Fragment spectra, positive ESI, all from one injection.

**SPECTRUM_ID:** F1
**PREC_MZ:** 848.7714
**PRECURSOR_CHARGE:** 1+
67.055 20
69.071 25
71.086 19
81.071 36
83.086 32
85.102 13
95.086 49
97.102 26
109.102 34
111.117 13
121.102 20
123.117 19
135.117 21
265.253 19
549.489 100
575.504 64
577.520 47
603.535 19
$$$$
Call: Lipid: TG 50:2 (C53H98O6, [M+NH4]+). Observed at 33.6 min. CE 27.5.
Assigned peaks: 577.520: C37H69O4+ | 575.504: C37H67O4+ | 549.489: C35H65O4+ | 265.253: C18H33O+ | 111.117: C8H15+ | 109.102: C8H13+ | 97.102: C7H13+ | 95.086: C7H11+ | 85.102: C6H13+ | 83.086: C6H11+ | 81.071: C6H9+ | 71.086: C5H11+ | 69.071: C5H9+ | 67.055: C5H7+

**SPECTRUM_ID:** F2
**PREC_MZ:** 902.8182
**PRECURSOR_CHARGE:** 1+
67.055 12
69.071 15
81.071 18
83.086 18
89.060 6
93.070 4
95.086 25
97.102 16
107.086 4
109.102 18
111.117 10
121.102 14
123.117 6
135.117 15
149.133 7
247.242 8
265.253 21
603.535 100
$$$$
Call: triacylglycerol; TG 54:3; C57H104O6; [M+NH4]+. Observed at 33.6 min. CE 27.5.
Assigned peaks: 603.535: C39H71O4+ | 265.253: C18H33O+ | 247.242: C18H31+ | 111.117: C8H15+ | 109.102: C8H13+ | 107.086: C8H11+ | 97.102: C7H13+ | 95.086: C7H11+ | 93.070: C7H9+ | 83.086: C6H11+ | 81.071: C6H9+ | 69.071: C5H9+ | 67.055: C5H7+

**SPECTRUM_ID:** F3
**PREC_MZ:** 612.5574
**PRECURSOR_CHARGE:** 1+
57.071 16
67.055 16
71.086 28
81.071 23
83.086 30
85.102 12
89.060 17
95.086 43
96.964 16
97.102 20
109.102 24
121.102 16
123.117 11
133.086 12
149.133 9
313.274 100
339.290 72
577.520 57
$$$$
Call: [M+NH4]+ of DG 16:0_18:1, C37H70O5 (rule-based lipid annotation). Chain lengths come from the fragments; sn-positions and double-bond positions are open. Observed at 33.6 min. CE 27.5.
Assigned peaks: 577.520: C37H69O4+ loss of H2O + NH3 | 339.290: C21H39O3+ | 313.274: C19H37O3+ | 109.102: C8H13+ | 97.102: C7H13+ | 95.086: C7H11+ | 85.102: C6H13+ | 83.086: C6H11+ | 81.071: C6H9+ | 71.086: C5H11+ | 67.055: C5H7+ | 57.071: C4H9+

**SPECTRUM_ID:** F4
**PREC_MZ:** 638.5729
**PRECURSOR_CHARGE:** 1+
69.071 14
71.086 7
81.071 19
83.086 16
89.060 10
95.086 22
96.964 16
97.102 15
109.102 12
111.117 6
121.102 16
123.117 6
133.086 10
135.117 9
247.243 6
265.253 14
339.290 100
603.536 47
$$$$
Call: [M+NH4]+ of DG 18:1_18:1, C39H72O5 (rule-based lipid annotation). Observed at 33.6 min. CE 27.5.
Assigned peaks: 603.536: C39H71O4+ loss of H2O + NH3 | 265.253: C18H33O+ | 247.243: C18H31+ | 111.117: C8H15+ | 109.102: C8H13+ | 97.102: C7H13+ | 95.086: C7H11+ | 83.086: C6H11+ | 81.071: C6H9+ | 71.086: C5H11+ | 69.071: C5H9+

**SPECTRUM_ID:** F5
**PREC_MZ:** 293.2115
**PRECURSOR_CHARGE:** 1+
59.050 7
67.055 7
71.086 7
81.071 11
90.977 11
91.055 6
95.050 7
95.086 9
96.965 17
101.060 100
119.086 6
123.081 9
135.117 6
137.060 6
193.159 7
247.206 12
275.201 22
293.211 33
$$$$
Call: The ion is C18H29O3+. Observed at 33.6 min. CE 27.5.
Assigned peaks: 293.211: C18H29O3+ (precursor) | 247.206: C17H27O+ loss of CH2O2 | 193.159: C13H21O+ | 137.060: C8H9O2+ | 123.081: C8H11O+ | 119.086: C9H11+ | 101.060: C5H9O2+ | 95.086: C7H11+ | 95.050: C6H7O+ | 91.055: C7H7+ | 81.071: C6H9+ | 71.086: C5H11+ | 67.055: C5H7+ | 59.050: C3H7O+

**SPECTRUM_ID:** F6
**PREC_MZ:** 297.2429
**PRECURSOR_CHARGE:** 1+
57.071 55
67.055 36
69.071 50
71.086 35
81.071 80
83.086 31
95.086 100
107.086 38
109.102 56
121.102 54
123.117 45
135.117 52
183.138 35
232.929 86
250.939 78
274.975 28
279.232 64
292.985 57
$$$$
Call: The ion is C18H33O3+. Observed at 33.6 min. CE 27.5.
Assigned peaks: 183.138: C11H19O2+ | 109.102: C8H13+ | 107.086: C8H11+ | 95.086: C7H11+ | 83.086: C6H11+ | 81.071: C6H9+ | 71.086: C5H11+ | 69.071: C5H9+ | 67.055: C5H7+ | 57.071: C4H9+

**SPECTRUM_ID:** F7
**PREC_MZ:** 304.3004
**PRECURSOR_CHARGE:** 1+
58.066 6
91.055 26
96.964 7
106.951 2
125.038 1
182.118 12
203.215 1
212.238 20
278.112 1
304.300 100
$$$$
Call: Benzododecinium, CCCCCCCCCCCC[N+](C)(C)Cc1ccccc1 or a close isomer (C21H38N, [M]+). Class: Benzene and substituted derivatives. Observed at 33.5 min. CE 27.5.
Ranked candidates for C21H38N [M]+: Benzododecinium, CCCCCCCCCCCC[N+](C)(C)Cc1ccccc1 0.97 | none of these 0.03
Assigned peaks: 304.300: C21H38N+ (precursor) | 212.238: C14H30N+ loss of C7H8 | 91.055: C7H7+ | 58.066: C3H8N+

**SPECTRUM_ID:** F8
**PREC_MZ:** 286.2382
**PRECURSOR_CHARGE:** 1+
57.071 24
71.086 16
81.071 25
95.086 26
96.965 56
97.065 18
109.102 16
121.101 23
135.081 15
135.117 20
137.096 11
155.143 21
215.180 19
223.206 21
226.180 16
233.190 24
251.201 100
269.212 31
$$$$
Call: C16H32NO3+; most likely C16H28O3 as [M+NH4]+. No structure assigned. Observed at 33.5 min. CE 27.5.
Assigned peaks: 269.212: C16H29O3+ loss of NH3 | 251.201: C16H27O2+ loss of H2O + NH3 | 233.190: C16H25O+ loss of 2 H2O + NH3 | 226.180: C13H24NO2+ loss of C3H8O | 223.206: C15H27O+ loss of CH5NO2 | 215.180: C16H23+ loss of H9NO3 | 155.143: C10H19O+ | 137.096: C9H13O+ | 135.081: C9H11O+ | 109.102: C8H13+ | 97.065: C6H9O+ | 95.086: C7H11+ | 81.071: C6H9+ | 71.086: C5H11+ | 57.071: C4H9+

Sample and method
Species: Homo sapiens
Mass spectrometer: Thermo Q Exactive Orbitrap
Study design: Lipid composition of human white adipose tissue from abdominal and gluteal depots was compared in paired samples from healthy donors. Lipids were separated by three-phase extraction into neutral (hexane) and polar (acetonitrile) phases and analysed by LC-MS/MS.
Extract: hexane phase (neutral lipids)
Material: adipose tissue
Clinical group: healthy
This injection: extraction phase: HEX; chromatography: Reversed phase; Thermo Accucore C18 (150 x 2.1mm,2.6um)
Dataset: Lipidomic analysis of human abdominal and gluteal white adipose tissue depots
